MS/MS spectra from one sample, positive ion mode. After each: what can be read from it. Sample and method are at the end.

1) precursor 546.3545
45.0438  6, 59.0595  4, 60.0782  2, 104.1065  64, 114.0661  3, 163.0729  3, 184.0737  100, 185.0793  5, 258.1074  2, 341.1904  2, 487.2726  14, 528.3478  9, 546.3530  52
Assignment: Lipid: LPC 20:3 (C28H52NO7P, [M+H]+). The chain is known only by its carbons and double bonds. Observed at 4.2 min.
Peaks:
  m/z 104.1065 C5H14NO+
  m/z 184.0737 C5H15NO4P+
  m/z 528.3478 C28H51NO6P+ (H2O lost)
  m/z 546.3530 C28H53NO7P+ precursor

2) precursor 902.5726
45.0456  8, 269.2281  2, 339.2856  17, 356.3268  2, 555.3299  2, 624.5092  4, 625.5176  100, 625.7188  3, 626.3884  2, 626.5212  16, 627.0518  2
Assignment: phosphatidylinositol; PI 38:5; C47H81O13P; [M+NH4]+. Sum composition; the individual chains are not resolved. Observed at 6.9 min.

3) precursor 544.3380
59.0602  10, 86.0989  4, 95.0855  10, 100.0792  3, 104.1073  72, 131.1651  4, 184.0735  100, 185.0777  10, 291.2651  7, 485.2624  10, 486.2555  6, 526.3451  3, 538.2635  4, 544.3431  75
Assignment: Lipid LPC 20:4 (C28H50NO7P, [M+H]+); chains and positions are not fixed. Observed at 6.1 min.
Peaks:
  m/z 95.0855 C7H11+
  m/z 104.1073 C5H14NO+
  m/z 184.0735 C5H15NO4P+
  m/z 485.2624 C25H42O7P+ (C3H9N lost)
  m/z 544.3431 C28H51NO7P+ precursor

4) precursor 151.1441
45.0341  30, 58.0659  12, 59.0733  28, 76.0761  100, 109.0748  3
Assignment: The ion is C6H19N2O2+. Observed at 5.4 min.
Peaks:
  m/z 45.0341 C2H5O+ (C4H14N2O lost)
  m/z 58.0659 C3H8N+ (C3H11NO2 lost)
  m/z 76.0761 C3H10NO+ (C3H9NO lost)

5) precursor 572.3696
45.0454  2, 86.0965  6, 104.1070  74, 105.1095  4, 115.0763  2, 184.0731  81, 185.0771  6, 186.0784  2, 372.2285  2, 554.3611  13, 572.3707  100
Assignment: Lipid: LPC 22:4 (C30H54NO7P, [M+H]+). Double-bond position and branching are not determined. Observed at 5.7 min.
Peaks:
  m/z 86.0965 C5H12N+
  m/z 104.1070 C5H14NO+
  m/z 184.0731 C5H15NO4P+
  m/z 554.3611 C30H53NO6P+ (H2O lost)
  m/z 572.3707 C30H55NO7P+ precursor

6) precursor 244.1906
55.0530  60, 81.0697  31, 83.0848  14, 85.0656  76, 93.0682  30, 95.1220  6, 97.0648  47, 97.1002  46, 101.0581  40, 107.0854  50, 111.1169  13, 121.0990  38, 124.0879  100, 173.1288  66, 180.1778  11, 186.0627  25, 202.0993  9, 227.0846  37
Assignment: The ion is C13H26NO3+. Observed at 22.0 min.
Peaks:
  m/z 55.0530 C4H7+ (C9H19NO3 lost)
  m/z 81.0697 C6H9+ (C7H17NO3 lost)
  m/z 83.0848 C6H11+ (C7H15NO3 lost)
  m/z 85.0656 C5H9O+ (C8H17NO2 lost)
  m/z 97.0648 C6H9O+ (C7H17NO2 lost)
  m/z 97.1002 C7H13+ (C6H13NO3 lost)
  m/z 107.0854 C8H11+ (C5H15NO3 lost)
  m/z 111.1169 C8H15+ (C5H11NO3 lost)

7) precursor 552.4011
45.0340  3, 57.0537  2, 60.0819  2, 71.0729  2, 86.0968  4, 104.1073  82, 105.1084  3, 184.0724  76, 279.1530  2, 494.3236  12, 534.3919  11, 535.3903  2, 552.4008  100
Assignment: Fragments are those of a lysophosphatidylcholine. Mass fits LPC 20:0, C28H58NO7P, as [M+H]+. Branching and the place of the chain on the backbone are not determined. Observed at 5.8 min.
Peaks:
  m/z 86.0968 C5H12N+
  m/z 104.1073 C5H14NO+
  m/z 184.0724 C5H15NO4P+
  m/z 494.3236 C24H49NO7P+ (C4H10 lost)
  m/z 534.3919 C28H57NO6P+ (H2O lost)
  m/z 552.4008 C28H59NO7P+ precursor

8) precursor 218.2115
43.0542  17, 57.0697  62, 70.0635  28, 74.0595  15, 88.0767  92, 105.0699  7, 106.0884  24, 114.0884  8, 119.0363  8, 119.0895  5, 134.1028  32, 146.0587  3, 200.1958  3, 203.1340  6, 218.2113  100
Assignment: The ion is C12H28NO2+. Observed at 4.8 min.
Peaks:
  m/z 43.0542 C3H7+ (C9H21NO2 lost)
  m/z 57.0697 C4H9+ (C8H19NO2 lost)
  m/z 218.2113 C12H28NO2+ precursor

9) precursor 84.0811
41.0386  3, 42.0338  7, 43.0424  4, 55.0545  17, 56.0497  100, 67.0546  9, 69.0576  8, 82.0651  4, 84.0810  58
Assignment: The ion is C5H10N+. Observed at 13.6 min.
Peaks:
  m/z 42.0338 C2H4N+ (C3H6 lost)
  m/z 55.0545 C4H7+ (CH3N lost)
  m/z 56.0497 C3H6N+ (C2H4 lost)
  m/z 67.0546 C5H7+ (NH3 lost)
  m/z 84.0810 C5H10N+ precursor

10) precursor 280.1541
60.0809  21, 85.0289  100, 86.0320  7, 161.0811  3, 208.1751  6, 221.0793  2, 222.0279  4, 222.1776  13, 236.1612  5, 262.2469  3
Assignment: The ion is C15H22NO4+. Likely class: Fatty Acyls. Observed at 5.6 min.
Peaks:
  m/z 60.0809 C3H10N+
  m/z 85.0289 C4H5O2+ (C11H17NO2 lost)

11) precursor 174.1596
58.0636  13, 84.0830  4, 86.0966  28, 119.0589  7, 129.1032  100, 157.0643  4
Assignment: The ion is C8H20N3O+. Observed at 4.9 min.
Peaks:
  m/z 86.0966 C5H12N+ (C3H8N2O lost)
  m/z 129.1032 C6H13N2O+ (C2H7N lost)
Ranked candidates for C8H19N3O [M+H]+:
  1-[3-(dimethylamino)propyl]-3-ethylurea, CCNC(=O)NCCCN(C)C (20%)
  other (80%)

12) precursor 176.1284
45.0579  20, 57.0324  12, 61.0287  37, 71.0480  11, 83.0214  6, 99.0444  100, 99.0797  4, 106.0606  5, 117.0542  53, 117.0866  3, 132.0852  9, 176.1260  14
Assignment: The ion is C8H18NO3+. Observed at 9.0 min.
Peaks:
  m/z 57.0324 C3H5O+ (C5H13NO2 lost)
  m/z 61.0287 C2H5O2+ (C6H13NO lost)
  m/z 71.0480 C4H7O+ (C4H11NO2 lost)
  m/z 99.0444 C5H7O2+ (C3H11NO lost)
  m/z 117.0542 C5H9O3+ (C3H9N lost)
  m/z 176.1260 C8H18NO3+ precursor
Ranked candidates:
  (4-carboxy-2-hydroxybutyl)-trimethylazanium, C[N+](C)(C)CC(O)CCC(=O)[O-] as [M+H]+ (16%)
  (4-carboxy-3-hydroxybutyl)-trimethylazanium, C[N+](C)(C)CCC(O)CC(=O)O as [M]+ (3%)
  other (81%)

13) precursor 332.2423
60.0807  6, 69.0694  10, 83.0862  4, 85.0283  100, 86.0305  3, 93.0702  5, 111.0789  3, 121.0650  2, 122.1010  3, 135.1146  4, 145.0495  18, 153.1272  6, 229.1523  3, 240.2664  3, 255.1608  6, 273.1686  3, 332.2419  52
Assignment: Level 3: CAR 10:0;O | C17H33NO5 | [M+H]+. Only the carbons, unsaturation and extra oxygens of the chain are known. Observed at 5.6 min.
Peaks:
  m/z 60.0807 C3H10N+
  m/z 69.0694 C5H9+
  m/z 85.0283 C4H5O2+
  m/z 93.0702 C7H9+
  m/z 145.0495 C6H9O4+ (C11H25NO lost)
  m/z 153.1272 C10H17O+ (C7H17NO4 lost)
  m/z 332.2419 C17H34NO5+ precursor

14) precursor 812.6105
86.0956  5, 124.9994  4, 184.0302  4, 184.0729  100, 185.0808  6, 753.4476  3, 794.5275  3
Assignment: Lipid PC 38:3 (C46H86NO8P, [M+H]+); chains and positions are not fixed. Observed at 4.6 min.
Peaks:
  m/z 86.0956 C5H12N+
  m/z 184.0729 C5H15NO4P+
  m/z 185.0808 C9H13O4+

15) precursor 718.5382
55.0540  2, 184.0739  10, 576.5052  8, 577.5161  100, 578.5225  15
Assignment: The ion is C39H77NO8P+. Likely class: Glycerophospholipids. Observed at 4.4 min.
Peaks:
  m/z 184.0739 C5H15NO4P+
  m/z 577.5161 C37H69O4+ (C2H8NO4P lost)
  m/z 578.5225 C33H73NO4P+ (C6H4O4 lost)

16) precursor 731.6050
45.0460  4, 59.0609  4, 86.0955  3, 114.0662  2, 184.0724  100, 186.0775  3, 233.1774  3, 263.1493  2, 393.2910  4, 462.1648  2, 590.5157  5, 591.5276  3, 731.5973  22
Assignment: SM 36:1;O2, C41H83N2O6P, [M+H]+; sphingomyelin by its class-specific fragments. Only the total of carbons and double bonds is known. Observed at 4.3 min.
Peaks:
  m/z 59.0609 C2H7N2+
  m/z 184.0724 C5H15NO4P+
  m/z 731.5973 C41H84N2O6P+ precursor

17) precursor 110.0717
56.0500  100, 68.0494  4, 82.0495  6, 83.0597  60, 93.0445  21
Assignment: Ion C5H8N3+, likely [M+H]+ of C5H7N3; structure open. Observed at 13.6 min.
Peaks:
  m/z 56.0500 C3H6N+ (C2H2N2 lost)
  m/z 83.0597 C4H7N2+ (HCN lost)
  m/z 93.0445 C5H5N2+ (NH3 lost)

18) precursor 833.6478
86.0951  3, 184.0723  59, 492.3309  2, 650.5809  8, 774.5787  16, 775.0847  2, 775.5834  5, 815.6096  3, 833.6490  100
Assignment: The ion is C47H91N2NaO6P+. Likely class: Sphingolipids. Observed at 5.3 min.
Peaks:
  m/z 86.0951 C5H12N+
  m/z 774.5787 C44H82NNaO6P+ (C3H9N lost)
  m/z 833.6490 C47H91N2NaO6P+ precursor

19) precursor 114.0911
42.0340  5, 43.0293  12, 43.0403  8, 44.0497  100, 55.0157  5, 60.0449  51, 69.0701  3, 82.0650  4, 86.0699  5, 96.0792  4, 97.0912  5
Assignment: Ion C6H12NO+, likely [M+H]+ of C6H11NO; structure open. Observed at 4.8 min.
Peaks:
  m/z 42.0340 C2H4N+ (C4H8O lost)
  m/z 44.0497 C2H6N+ (C4H6O lost)
  m/z 60.0449 C2H6NO+ (C4H6 lost)
  m/z 82.0650 C5H8N+ (CH4O lost)
Ranked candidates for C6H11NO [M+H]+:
  1-methyl-1-oxido-3,6-dihydro-2H-pyridin-1-ium, C[N+]1([O-])CC=CCC1 (in silico) (18%)
  other (82%)

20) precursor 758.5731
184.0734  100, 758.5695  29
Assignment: Ion C42H81NO8P+, likely [M+H]+ of C42H80NO8P; structure open. Likely class: Glycerophospholipids. Observed at 5.6 min.
Peaks:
  m/z 184.0734 C5H15NO4P+
  m/z 758.5695 C42H81NO8P+ precursor

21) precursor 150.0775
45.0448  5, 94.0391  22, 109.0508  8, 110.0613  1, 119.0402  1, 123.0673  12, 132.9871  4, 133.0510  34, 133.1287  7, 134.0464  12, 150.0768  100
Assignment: Ion C6H8N5+, likely [M+H]+ of C6H7N5; structure open. Likely class: Imidazopyrimidines. Observed at 8.8 min.
Peaks:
  m/z 94.0391 C4H4N3+ (C2H4N2 lost)
  m/z 109.0508 C4H5N4+ (C2H3N lost)
  m/z 123.0673 C5H7N4+ (HCN lost)
  m/z 133.0510 C6H5N4+ (NH3 lost)
  m/z 134.0464 C5H4N5+ (CH4 lost)
  m/z 150.0768 C6H8N5+ precursor
Ranked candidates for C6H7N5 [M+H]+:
  3-methyladenine, Cn1cnc(N)c2ncnc1-2 (33%)
  CNc1ncnc2nc[nH]c12 (18%)
  7-Methyladenine, Cn1cnc2ncnc(N)c21 (4%)
  6-amino-9-methyl-9H-purin-9-ium, CN1C=Nc2c(N)ncnc21 (3%)
  other (42%)

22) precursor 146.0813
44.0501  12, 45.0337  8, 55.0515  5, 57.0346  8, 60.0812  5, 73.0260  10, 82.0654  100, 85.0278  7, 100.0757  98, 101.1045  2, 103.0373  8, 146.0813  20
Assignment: Ion C6H12NO3+, likely [M+H]+ of C6H11NO3; structure open. Likely class: Carboxylic acids and derivatives. Observed at 9.5 min.
Peaks:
  m/z 44.0501 C2H6N+ (C4H6O3 lost)
  m/z 45.0337 C2H5O+ (C4H7NO2 lost)
  m/z 57.0346 C3H5O+ (C3H7NO2 lost)
  m/z 60.0812 C3H10N+ (C3H2O3 lost)
  m/z 82.0654 C5H8N+ (CH2O2 + H2O lost)
  m/z 85.0278 C4H5O2+ (C2H7NO lost)
  m/z 100.0757 C5H10NO+ (CH2O2 lost)
  m/z 146.0813 C6H12NO3+ precursor
Ranked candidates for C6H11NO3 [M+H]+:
  CN1CC(O)CC1C(=O)O (30%)
  O=C(O)C1CCC(O)CN1 (9%)
  other (61%)

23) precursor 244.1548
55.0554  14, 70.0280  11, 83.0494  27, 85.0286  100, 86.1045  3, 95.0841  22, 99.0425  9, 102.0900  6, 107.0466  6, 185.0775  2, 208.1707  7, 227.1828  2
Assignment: The ion is C12H22NO4+. Likely class: Fatty Acyls. Observed at 5.8 min.
Peaks:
  m/z 55.0554 C4H7+ (C8H15NO4 lost)
  m/z 70.0280 C3H4NO+ (C9H18O3 lost)
  m/z 83.0494 C5H7O+ (C7H15NO3 lost)
  m/z 85.0286 C4H5O2+ (C8H17NO2 lost)
  m/z 102.0900 C5H12NO+ (C7H10O3 lost)

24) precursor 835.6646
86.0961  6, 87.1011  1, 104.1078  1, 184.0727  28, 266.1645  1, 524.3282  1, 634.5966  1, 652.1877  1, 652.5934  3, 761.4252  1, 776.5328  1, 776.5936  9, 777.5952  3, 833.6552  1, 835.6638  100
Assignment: The ion is C47H93N2NaO6P+. Likely class: Sphingolipids. Observed at 5.2 min.
Peaks:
  m/z 86.0961 C5H12N+
  m/z 776.5936 C44H84NNaO6P+ (C3H9N lost)
  m/z 835.6638 C47H93N2NaO6P+ precursor

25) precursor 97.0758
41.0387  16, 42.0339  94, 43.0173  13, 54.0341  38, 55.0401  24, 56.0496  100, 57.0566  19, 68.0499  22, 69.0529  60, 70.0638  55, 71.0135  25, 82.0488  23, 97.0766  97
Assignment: The ion is C5H9N2+. Observed at 13.2 min.
Peaks:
  m/z 41.0387 C3H5+ (C2H4N2 lost)
  m/z 42.0339 C2H4N+ (C3H5N lost)
  m/z 54.0341 C3H4N+ (C2H5N lost)
  m/z 56.0496 C3H6N+ (C2H3N lost)
  m/z 68.0499 C4H6N+ (CH3N lost)
  m/z 70.0638 C4H8N+ (HCN lost)
  m/z 97.0766 C5H9N2+ precursor

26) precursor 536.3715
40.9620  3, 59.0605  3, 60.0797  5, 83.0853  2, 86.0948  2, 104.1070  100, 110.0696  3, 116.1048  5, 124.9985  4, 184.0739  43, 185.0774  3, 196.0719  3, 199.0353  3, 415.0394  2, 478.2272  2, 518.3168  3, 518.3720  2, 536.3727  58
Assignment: Level 3: LPC 19:1 | C27H54NO7P | [M+H]+. Double-bond position and branching are not determined. Observed at 5.9 min.
Peaks:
  m/z 60.0797 C3H10N+
  m/z 104.1070 C5H14NO+
  m/z 124.9985 C2H6O4P+
  m/z 184.0739 C5H15NO4P+
  m/z 536.3727 C27H55NO7P+ precursor

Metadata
Organism or sample type: Homo sapiens
Acquired on: 6545 Q-TOF LC/MS
Dose: 2 uL injection
Dataset: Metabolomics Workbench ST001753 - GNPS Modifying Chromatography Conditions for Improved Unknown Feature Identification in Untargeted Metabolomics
